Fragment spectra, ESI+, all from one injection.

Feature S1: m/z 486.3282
DOMINANT, >50%: 103.0393 [C4H7O3+], 117.0548 [C5H9O3+]. INTERMEDIATE, 15-50%: 89.0602 [C4H9O2+], 133.0859, 161.0829 [C10H11NO+•]. MINOR, <15%: 87.0445 [C4H7O2+], 93.0712, 95.0495 [C6H7O+], 95.0869, 99.0445 [C5H7O2+], 101.0601 [C5H9O2+], 103.0757 [C5H11O2+], 104.0427, 107.0857 [C8H11+], 109.0649 [C7H9O+], 117.0925, 118.0582, 119.0856 [C9H11+], 123.0455, 123.0805 [C8H11O+], 125.0962 [C8H13O+], 131.0703 [C6H11O3+], 165.0930, 175.0987, 177.1123 [C8H17O4+], 183.1017 [C10H15O3+], 219.1259, 447.3454.
Interpretation: C22H48NO10+; most likely C22H44O10 as [M+NH4]+. No structure assigned. Observed at 208 s.
Candidates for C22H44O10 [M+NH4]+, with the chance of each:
CCOC(=O)CCOCCOCCOCCOCCOCCOCCOCCOC(C)C (0.07)
COCCOCCOCCOCCOCCOCCOCCOCCC(=O)OC(C)(C)C (0.04)
not listed (0.89)

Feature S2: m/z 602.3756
DOMINANT, >50%: 215.1276 [C11H19O4+]. INTERMEDIATE, 15-50%: 89.0602 [C4H9O2+], 133.0859, 259.1535 [C13H23O5+]. MINOR, <15%: 87.0445 [C4H7O2+], 97.1015 [C7H13+], 99.0443, 101.0599, 103.0756, 107.0857, 125.0962 [C8H13O+], 147.1015, 177.1120 [C8H17O4+], 189.1117, 197.1173, 216.1309, 260.1577, 303.1797 [C15H27O6+], 304.1836, 347.2061, 391.2335, 567.3372 [C27H51O12+ (loss of H2O + NH3)], 568.3399.
Interpretation: C27H56NO13+; most likely C27H52O13 as [M+NH4]+. No structure assigned. Observed at 210 s.
Candidates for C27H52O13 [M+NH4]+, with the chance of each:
O=C(O)CCCCCCCC(=O)OCCOCCOCCOCCOCCOCCOCCOCCOCCO (in silico) (0.15)
O=C(CCCCCCCC(=O)OCCOCCOCCOCCOCCO)OCCOCCOCCOCCO (in silico) (0.07)
not listed (0.78)

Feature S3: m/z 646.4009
DOMINANT, >50%: 215.1275 [C11H19O4+]. INTERMEDIATE, 15-50%: 89.0601 [C4H9O2+], 133.0859, 259.1535 [C13H23O5+]. MINOR, <15%: 79.0548, 81.0705, 83.0505, 87.0446 [C4H7O2+], 95.0494, 97.1015 [C7H13+], 99.0454, 101.0601, 103.0757, 107.0860, 117.0911, 125.0961 [C8H13O+], 177.1118 [C8H17O4+], 197.1168, 215.0988, 216.1308, 241.1427, 260.1577, 303.1797 [C15H27O6+], 304.1833, 347.2061 [C17H31O7+], 391.2315, 435.2613, 611.3646.
Interpretation: C29H60NO14+; most likely C29H56O14 as [M+NH4]+. No structure assigned. Observed at 212 s.
Candidates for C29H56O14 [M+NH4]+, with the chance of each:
O=C(O)CCCCCCCC(=O)OCCOCCOCCOCCOCCOCCOCCOCCOCCOCCO (in silico) (0.16)
not listed (0.84)

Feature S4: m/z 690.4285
DOMINANT, >50%: 215.1275 [C11H19O4+]. INTERMEDIATE, 15-50%: 89.0602 [C4H9O2+], 133.0858, 259.1537 [C13H23O5+]. MINOR, <15%: 79.0547, 81.0340 [C5H5O+], 81.0705, 83.0505, 87.0445 [C4H7O2+], 95.0496, 97.1015 [C7H13+], 99.0455, 101.0601, 103.0757, 107.0858, 125.0961 [C8H13O+], 131.0857, 177.1119 [C8H17O4+], 189.1145, 197.1167, 216.1309, 260.1613, 303.1797 [C15H27O6+], 304.1831, 347.2062 [C17H31O7+], 391.2323, 447.3454, 655.3922.
Interpretation: C31H64NO15+; most likely C31H60O15 as [M+NH4]+. No structure assigned. Observed at 213 s.
Candidates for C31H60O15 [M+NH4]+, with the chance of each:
O=C(O)CCCCCCCC(=O)OCCOCCOCCOCCOCCOCCOCCOCCOCCOCCOCCO (in silico) (0.20)
not listed (0.80)

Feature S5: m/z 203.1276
DOMINANT, >50%: 83.0860 [C6H11+], 97.1015 [C7H13+], 111.0806 [C7H11O+ (loss of C3H8O3)], 125.0961 [C8H13O+ (loss of C2H6O3)], 203.1273 [C10H19O4+ (precursor)]. INTERMEDIATE, 15-50%: 107.0857 [C8H11+ (loss of C2H8O4)], 135.0804 [C9H11O+ (loss of CH8O3)], 139.0752 [C8H11O2+ (loss of C2H8O2)], 157.0858 [C8H13O3+ (loss of C2H6O)], 157.1220 [C9H17O2+ (loss of CH2O2)]. MINOR, <15%: 79.0548 [C6H7+], 81.0704 [C6H9+], 84.0893, 93.0703 [C7H9+], 95.0859 [C7H11+], 98.1048, 112.0841, 117.0697 [C9H9+ (loss of CH10O4)], 121.0648 [C8H9O+ (loss of C2H10O3)], 126.0995, 129.0909 [C7H13O2+ (loss of C3H6O2)], 140.0786, 145.0643, 145.1012, 153.0909 [C9H13O2+ (loss of CH6O2)], 173.0597, 175.0964 [C8H15O4+ (loss of C2H4)], 185.1169 [C10H17O3+ (loss of H2O)].
Interpretation: C10H19O4+; most likely C10H18O4 as [M+H]+. No structure assigned. Observed at 217 s.
Candidates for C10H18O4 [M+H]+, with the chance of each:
8-ethoxy-8-oxooctanoic acid, CCOC(=O)CCCCCCC(=O)O (0.41)
Sebacic acid, O=C(O)CCCCCCCCC(=O)O (0.05)
not listed (0.54)

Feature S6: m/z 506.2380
DOMINANT, >50%: 309.1479 [C20H21O3+]. INTERMEDIATE, 15-50%: 89.0601 [C4H9O2+], 310.1512. MINOR, <15%: 80.0550, 85.0289, 87.0445 [C4H7O2+], 102.0689, 107.0493 [C7H7O+], 107.0857, 125.0977, 133.0649 [C9H9O+], 133.0858, 135.0822, 137.0596 [C8H9O2+], 147.0440, 147.0801 [C10H11O+], 161.0594 [C10H9O2+], 162.0674, 163.0745, 177.1118, 185.0957 [C13H13O+], 227.1274, 229.0853, 235.0753 [C16H11O2+], 255.1011, 267.1050, 277.1217 [C19H17O2+], 447.3474.
Interpretation: C26H36NO9+; most likely C26H32O9 as [M+NH4]+. No structure assigned. Observed at 217 s.

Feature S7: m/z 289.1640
DOMINANT, >50%: 97.1015 [C7H13+], 101.0600 [C5H9O2+], 111.0442 [C6H7O2+], 125.0961 [C8H13O+], 129.0546 [C6H9O3+], 143.1065 [C8H15O2+]. INTERMEDIATE, 15-50%: 81.0704 [C6H9+], 83.0496 [C5H7O+], 83.0860 [C6H11+], 107.0858 [C8H11+], 147.0650 [C6H11O4+]. MINOR, <15%: 85.0652 [C5H9O+], 93.0703 [C7H9+], 95.0859 [C7H11+], 99.0808 [C6H11O+], 109.0651 [C7H9O+], 119.0855 [C9H11+], 121.1027, 126.0994, 133.1028, 135.0820, 144.1117, 145.1013 [C11H13+], 161.0978, 189.1144, 217.1459, 253.1474, 273.1896.
Interpretation: The ion is C14H25O6+. Observed at 220 s.

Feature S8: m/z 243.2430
DOMINANT, >50%: 212.2006 [C13H26NO+ (loss of CH5N)]. INTERMEDIATE, 15-50%: 213.2040, 226.2161 [C14H28NO+ (loss of NH3)], 243.2427 [C14H31N2O+ (precursor)]. MINOR, <15%: 81.0704, 95.0859, 97.1015, 107.0857, 125.0961, 155.1427 [C10H19O+ (loss of C4H12N2)], 189.1122, 226.1828, 227.2195.
Interpretation: C14H31N2O+; most likely C14H30N2O as [M+H]+. No structure assigned. Observed at 222 s.

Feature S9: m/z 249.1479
DOMINANT, >50%: 93.0703 [C7H9+], 107.0494 [C7H7O+], 185.1323 [C14H17+ (loss of CH2O2 + H2O)], 203.1428 [C14H19O+ (loss of CH2O2)], 231.1376 [C15H19O2+ (loss of H2O)], 249.1480 [C15H21O3+ (precursor)]. INTERMEDIATE, 15-50%: 79.0547 [C6H7+], 81.0704 [C6H9+], 91.0546 [C7H7+], 95.0495 [C6H7O+], 95.0858 [C7H11+], 105.0701 [C8H9+], 107.0858 [C8H11+], 117.0714, 119.0856 [C9H11+], 121.1012 [C9H13+], 123.0804 [C8H11O+], 129.0698 [C10H9+], 137.0596 [C8H9O2+], 143.0854 [C11H11+], 151.0751 [C9H11O2+ (loss of C6H10O)], 175.1478 [C13H19+ (loss of C2H2O3)], 186.1358, 213.1270 [C15H17O+ (loss of 2 H2O)], 221.1530 [C14H21O2+ (loss of CO)], 232.1414. MINOR, <15%: 83.0860 [C6H11+], 125.0960 [C8H13O+].
Interpretation: C15H21O3+; most likely C15H20O3 as [M+H]+. No structure assigned. Observed at 226 s.

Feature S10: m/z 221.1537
DOMINANT, >50%: 93.0703 [C7H9+]. INTERMEDIATE, 15-50%: 79.0547 [C6H7+], 91.0546 [C7H7+], 107.0858 [C8H11+], 119.0856 [C9H11+], 121.1012 [C9H13+], 161.1322 [C12H17+ (loss of C2H4O2)], 221.1533 [C14H21O2+ (precursor)]. MINOR, <15%: 81.0704 [C6H9+], 83.0860 [C6H11+], 94.0735, 95.0495 [C6H7O+], 95.0859 [C7H11+], 105.0338 [C7H5O+], 105.0701 [C8H9+], 109.1015 [C8H13+], 111.0807 [C7H11O+], 121.0647 [C8H9O+], 123.0805 [C8H11O+ (loss of C6H10O)], 133.1010, 135.0806 [C9H11O+ (loss of C5H10O)], 137.0958 [C9H13O+ (loss of C5H8O)], 159.1168 [C12H15+ (loss of C2H6O2)], 161.0959 [C11H13O+ (loss of C3H8O)], 163.0751 [C10H11O2+ (loss of C4H10)], 175.1480 [C13H19+ (loss of CH2O2)], 185.1322 [C14H17+ (loss of 2 H2O)], 203.1428 [C14H19O+ (loss of H2O)].
Interpretation: The ion is C14H21O2+. Observed at 227 s.

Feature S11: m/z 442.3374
DOMINANT, >50%: 99.0807 [C6H11O+]. INTERMEDIATE, 15-50%: 81.0704 [C6H9+], 85.0653 [C5H9O+], 117.0911 [C6H13O2+], 143.1065 [C8H15O2+], 155.1065 [C9H15O2+], 157.1221 [C9H17O2+], 215.1638 [C12H23O3+], 425.3102 [C21H45O8+ (loss of NH3)]. MINOR, <15%: 83.0860 [C6H11+], 87.0445 [C4H7O2+], 97.0651 [C6H9O+], 100.0841, 101.0600 [C5H9O2+], 113.0599 [C6H9O2+], 115.0755 [C6H11O2+], 127.1117 [C8H15O+], 141.1272 [C9H17O+], 158.1255, 175.1327 [C9H19O3+], 199.1325 [C11H19O3+], 216.1673, 233.1742 [C12H25O4+], 291.2162, 309.2265 [C15H33O6+], 349.2578 [C18H37O6+ (loss of C3H11NO2)], 367.2687, 426.3133.
Interpretation: C21H48NO8+; most likely C21H44O8 as [M+NH4]+. No structure assigned. Class: Organooxygen compounds. Observed at 228 s.

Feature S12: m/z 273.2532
DOMINANT, >50%: 212.2006 [C13H26NO+ (loss of C2H7NO)]. INTERMEDIATE, 15-50%: 213.2039. MINOR, <15%: 155.1427, 273.2531 [C15H33N2O2+ (precursor)].
Interpretation: The ion is C15H33N2O2+. Observed at 228 s.

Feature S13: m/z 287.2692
DOMINANT, >50%: 256.2266 [C15H30NO2+ (loss of CH5N)], 287.2686 [C16H35N2O2+ (precursor)]. INTERMEDIATE, 15-50%: 238.2162 [C15H28NO+ (loss of CH7NO)], 257.2298. MINOR, <15%: 81.0704 [C6H9+], 83.0860, 85.0652, 93.0704, 95.0859 [C7H11+], 97.0653, 97.1013, 98.0603 [C5H8NO+], 99.0806, 100.0760 [C5H10NO+], 105.0702, 107.0858, 109.1014, 112.0760, 114.0913, 121.1013, 130.0866, 161.0595, 170.1900, 239.2193, 252.2310, 269.2593, 270.2419 [C16H32NO2+ (loss of NH3)], 271.2460.
Interpretation: C16H35N2O2+; most likely C16H34N2O2 as [M+H]+. No structure assigned. Observed at 229 s.

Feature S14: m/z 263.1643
DOMINANT, >50%: 199.1479 [C15H19+ (loss of CH2O2 + H2O)], 245.1532 [C16H21O2+ (loss of H2O)], 263.1640 [C16H23O3+ (precursor)]. INTERMEDIATE, 15-50%: 79.0548 [C6H7+], 81.0704 [C6H9+], 91.0546 [C7H7+], 93.0702 [C7H9+], 95.0859 [C7H11+], 107.0858 [C8H11+], 117.0700 [C9H9+], 119.0857 [C9H11+], 121.1012 [C9H13+], 133.1012, 135.0804 [C9H11O+], 145.1011 [C11H13+], 161.0957 [C11H13O+], 200.1514, 217.1584 [C15H21O+ (loss of CH2O2)], 227.1431 [C16H19O+ (loss of 2 H2O)]. MINOR, <15%: 105.0702 [C8H9+], 131.0855 [C10H11+], 143.0853 [C11H11+], 147.0822, 149.0959 [C10H13O+], 157.1010 [C12H13+], 189.1638 [C14H21+ (loss of C2H2O3)], 207.1014 [C12H15O3+ (loss of C4H8)], 246.1568.
Interpretation: The ion is C16H23O3+. Observed at 236 s.

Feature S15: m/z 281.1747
DOMINANT, >50%: 199.1479 [C15H19+ (loss of CH6O4)], 217.1585 [C15H21O+ (loss of CH2O2 + H2O)], 245.1532 [C16H21O2+ (loss of 2 H2O)], 263.1637 [C16H23O3+ (loss of H2O)]. INTERMEDIATE, 15-50%: 79.0555, 81.0704 [C6H9+], 91.0546 [C7H7+], 93.0702 [C7H9+], 95.0859 [C7H11+], 97.0652 [C6H9O+], 105.0701 [C8H9+], 107.0858 [C8H11+], 109.1013 [C8H13+], 119.0857 [C9H11+], 121.1012 [C9H13+], 123.0805 [C8H11O+], 131.0856 [C10H11+], 133.1011, 135.0803 [C9H11O+], 135.1169 [C10H15+], 147.0802 [C10H11O+], 149.0979, 161.0959 [C11H13O+], 207.1012 [C12H15O3+ (loss of C4H10O)], 227.1436 [C16H19O+ (loss of 3 H2O)], 235.1725, 264.1713 [C16H24O3+•], 281.1787.
Interpretation: The ion is C16H25O4+. Observed at 237 s.

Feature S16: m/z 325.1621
DOMINANT, >50%: 325.1618 [C15H26NaO6+ (precursor)]. INTERMEDIATE, 15-50%: 95.0859 [C7H11+], 99.0444 [C5H7O2+], 149.0617. MINOR, <15%: 76.0398, 81.0704 [C6H9+], 93.0713, 97.0652 [C6H9O+], 99.0807 [C6H11O+], 107.0858 [C8H11+], 109.0662, 109.1013 [C8H13+], 112.0761, 119.0857 [C9H11+], 121.1013 [C9H13+], 123.0804 [C8H11O+], 125.0961 [C8H13O+], 133.1029, 135.0804 [C9H11O+], 135.1184, 137.0596 [C8H9O2+], 137.0977, 145.1010 [C11H13+], 147.1169 [C11H15+], 251.2002, 289.1796, 303.0885, 307.1955.
Interpretation: The ion is C15H26NaO6+. This ion alone may not settle the call. Observed at 239 s.

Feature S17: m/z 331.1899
DOMINANT, >50%: 203.1064 [C13H15O2+], 331.1877 [C20H27O4+ (precursor)]. INTERMEDIATE, 15-50%: 204.1098. MINOR, <15%: 81.0704, 93.0703, 95.0859, 99.0443, 107.0858 [C8H11+], 109.1014, 121.1014, 137.0597, 145.0646 [C10H9O+], 157.0644 [C11H9O+], 157.1007, 159.0800, 159.1163, 161.0960, 167.0701, 171.0803 [C12H11O+], 211.0744, 215.1065 [C14H15O2+], 227.1425 [C16H19O+], 267.1743 [C19H23O+ (loss of CH2O2 + H2O)], 285.1843 [C19H25O2+ (loss of CH2O2)], 288.0989, 313.1772.
Interpretation: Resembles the [M+H]+ spectrum of 1,4a-dimethyl-9-oxo-7-propan-2-yl-3,4,10,10a-tetrahydro-2H-phenanthrene-1-carboxylic acid (CC(C)c1ccc2c(c1)C(=O)CC1C(C)(C(=O)O)CCCC21C, m/z 315.1955); the precursor differs by +O. So [M+H]+ of C20H26O4. Probably an extra oxygen (hydroxylated or oxidized form); the site is not known. The scaffold is a hypothesis. Observed at 242 s.

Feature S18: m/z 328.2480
DOMINANT, >50%: 76.0399 [C2H6NO2+], 81.0704 [C6H9+], 83.0860 [C6H11+], 95.0858 [C7H11+], 109.1014 [C8H13+], 271.2263 [C16H31O3+ (loss of C2H3NO)], 293.2102 [C18H29O3+ (loss of H2O + NH3)]. INTERMEDIATE, 15-50%: 86.0969 [C5H12N+], 91.0548 [C7H7+], 93.0702 [C7H9+], 95.0495 [C6H7O+], 97.0651 [C6H9O+], 97.1015 [C7H13+], 107.0858 [C8H11+], 113.0976, 121.1013 [C9H13+], 125.0961 [C8H13O+], 127.1118 [C8H15O+], 133.1011, 135.1167 [C10H15+], 163.1115 [C11H15O+], 193.1224, 211.1325 [C12H19O3+], 217.1945 [C16H25+], 266.2470 [C17H32NO+ (loss of CH2O3)], 282.2416, 284.2577 [C17H34NO2+ (loss of CO2)], 328.2482 [C18H34NO4+ (precursor)].
Interpretation: The ion is C18H34NO4+. Class: Carboxylic acids and derivatives. Observed at 244 s.

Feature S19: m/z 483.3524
DOMINANT, >50%: 99.0808 [C6H11O+]. INTERMEDIATE, 15-50%: 81.0704 [C6H9+], 85.0653 [C5H9O+], 115.0755 [C6H11O2+], 117.0911 [C6H13O2+], 143.1065 [C8H15O2+], 155.1065 [C9H15O2+], 157.1221 [C9H17O2+], 215.1639 [C12H23O3+]. MINOR, <15%: 83.0860 [C6H11+], 87.0445 [C4H7O2+], 97.0651 [C6H9O+], 100.0840, 101.0599 [C5H9O2+], 101.0975, 113.0612, 118.0944, 127.1117 [C8H15O+], 141.1272 [C9H17O+], 158.1278, 175.1326 [C9H19O3+], 201.1514, 216.1675, 233.1743 [C12H25O4+], 291.2160 [C15H31O5+], 349.2576 [C18H37O6+], 447.3451, 483.3527 [C24H51O9+ (precursor)].
Interpretation: C24H51O9+; most likely C24H50O9 as [M+H]+. No structure assigned. Class: Organooxygen compounds. Observed at 245 s.
Candidates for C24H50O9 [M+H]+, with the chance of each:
PPG (8), CC(O)COC(C)COC(C)COC(C)COC(C)COC(C)COC(C)COC(C)CO (0.10)
OCCCOCCCOCCCOCCCOCCCOCCCOCCCOCCCO (0.04)
not listed (0.86)

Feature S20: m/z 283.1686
DOMINANT, >50%: 107.0494 [C7H7O+]. MINOR, <15%: 108.0526, 133.0647 [C9H9O+], 147.0802 [C10H11O+], 189.1271 [C13H17O+ (loss of C6H6O)], 283.1686 [C19H23O2+ (precursor)].
Interpretation: The ion is C19H23O2+. Observed at 245 s.
Candidates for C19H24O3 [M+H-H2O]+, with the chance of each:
Centrolobol, Oc1ccc(CCCCC(O)CCc2ccc(O)cc2)cc1 (0.10)
not listed (0.90)

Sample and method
Source given for the study: environmental samples
Mass spectrometer: Q Exactive
Preparation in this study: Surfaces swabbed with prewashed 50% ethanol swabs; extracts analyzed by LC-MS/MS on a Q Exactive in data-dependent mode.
Material: surface swab
Setting: roommates apartment
Extract: 50% ethanol swab
Title: MS Human Habitat Group 4
